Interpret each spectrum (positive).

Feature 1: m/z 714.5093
95.056 7
149.109 8
261.209 11 C17H27NO+•
263.223 14 C14H31O4+
313.264 5
317.237 11
337.263 13
573.486 100 C37H65O4+
574.491 41
575.499 12
599.504 91
600.507 40
601.510 11
621.485 12 C34H70O7P+
Lipid: PE 34:3 (C39H72NO8P, [M+H]+). Eluted at 6.7 min.

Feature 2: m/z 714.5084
95.055 9
109.074 7
261.208 9
263.223 14 C14H31O4+
313.262 7
317.236 13 C20H31NO2+•
337.265 12
573.487 100 C37H65O4+
574.487 40
575.490 9
599.503 84
600.504 36
601.512 8
621.486 8 C34H70O7P+
Fragments are those of a phosphatidylethanolamine. Mass fits PE 34:3, C39H72NO8P, as [M+H]+. Eluted at 6.7 min.

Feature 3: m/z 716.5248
109.073 5
239.221 5
263.223 7 C14H31O4+
306.268 5
337.263 5
575.502 100 C37H67O4+
576.505 43
577.509 9
599.505 12
600.506 5
621.485 5 C34H70O7P+
PE 34:2, C39H74NO8P, [M+H]+; phosphatidylethanolamine by its class-specific fragments. Eluted at 7.0 min.

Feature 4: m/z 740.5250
123.090 4
263.223 9 C14H31O4+
306.268 6
337.264 6
599.503 100 C39H67O4+
600.506 46
601.509 10
PE 36:4, C41H74NO8P, [M+H]+; phosphatidylethanolamine by its class-specific fragments. Eluted at 9.3 min.

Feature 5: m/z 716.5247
95.056 6
109.074 5
123.090 5
262.238 8 C14H32NO3+
263.223 10 C14H31O4+
337.264 11
575.502 100 C37H67O4+
576.506 40
577.509 10
597.487 8 C32H70O7P+
599.503 31
600.505 15
615.496 9 C39H67O5+
621.485 10 C34H70O7P+
phosphatidylethanolamine; PE 34:2; C39H74NO8P; [M+H]+. Sum composition; the individual chains are not resolved. Eluted at 6.9 min.

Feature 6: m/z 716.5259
245.211 12 C14H29O3+
259.228 9 C15H31O3+
262.239 57 C14H32NO3+
263.238 12 C18H31O+
272.245 11
276.256 30
337.264 9
516.475 23
517.478 9
534.486 14 C34H64NO3+
575.502 100 C37H67O4+
576.504 38
599.501 22
600.505 9
Lipid: PE 34:2 (C39H74NO8P, [M+H]+). Only the total of carbons and double bonds is known. Eluted at 6.9 min.

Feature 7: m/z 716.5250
95.056 7
109.074 4
239.220 5
263.223 8 C14H31O4+
306.268 5
337.264 4
575.502 100 C37H67O4+
576.504 43
577.508 8
599.501 14
600.506 5
621.483 5 C34H70O7P+
Fragments are those of a phosphatidylethanolamine. Mass fits PE 34:2, C39H74NO8P, as [M+H]+. Eluted at 7.0 min.

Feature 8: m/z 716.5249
239.220 5
262.239 25 C14H32NO3+
263.227 6
306.268 5
337.263 6
516.472 5
575.502 100 C37H67O4+
576.505 45
577.510 8
599.502 13
600.505 4
621.486 6 C34H70O7P+
phosphatidylethanolamine; PE 34:2; C39H74NO8P; [M+H]+. Eluted at 7.0 min.

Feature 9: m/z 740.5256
95.056 4
263.223 9 C14H31O4+
306.268 6
337.264 6
461.200 6
599.502 100 C39H67O4+
600.506 43
601.510 9
phosphatidylethanolamine; PE 36:4; C41H74NO8P; [M+H]+. Eluted at 9.3 min.

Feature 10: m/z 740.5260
95.056 5
123.091 4
263.224 9
306.267 6
337.263 6
599.503 100 C39H67O4+
600.506 45
601.509 10
Lipid: PE 36:4 (C41H74NO8P, [M+H]+). Eluted at 9.4 min.

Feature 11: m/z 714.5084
95.056 7
133.075 7
135.091 9
263.223 16 C17H29NO+•
277.204 7
337.262 12 C20H35NO3+•
573.486 95 C37H65O4+
574.490 42
575.493 9
599.501 100
600.506 34
601.509 10
613.481 9
621.481 7
PE 34:3, C39H72NO8P, [M+H]+; phosphatidylethanolamine by its class-specific fragments. Sum composition; the individual chains are not resolved. Eluted at 6.6 min.

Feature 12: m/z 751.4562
277.202 13
337.264 6
467.370 4
597.489 5
613.483 26 C33H58FN10+
614.488 6
615.488 7
635.464 17
636.469 8
653.476 100 C35H58FN10O+
654.479 37
655.486 12 C35H61N9O3+•
733.446 9 C36H59ClFN10O3+
751.457 40 C36H61ClFN10O4+ (precursor)
Formula C36H60ClFN10O4 ([M+H]+), rings plus double bonds: 11. No structure assigned. Eluted at 6.5 min.

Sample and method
Sample origin: Agaricus buckmacadooi
Instrument: impact HD
Study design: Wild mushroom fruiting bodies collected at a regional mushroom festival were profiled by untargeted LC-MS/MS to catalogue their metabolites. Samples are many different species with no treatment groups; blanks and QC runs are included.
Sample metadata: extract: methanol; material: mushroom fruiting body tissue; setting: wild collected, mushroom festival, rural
Study: Mount Pisgah Mushrooms 2019 Samples
Tags: Mushrooms, Mount Pisgah
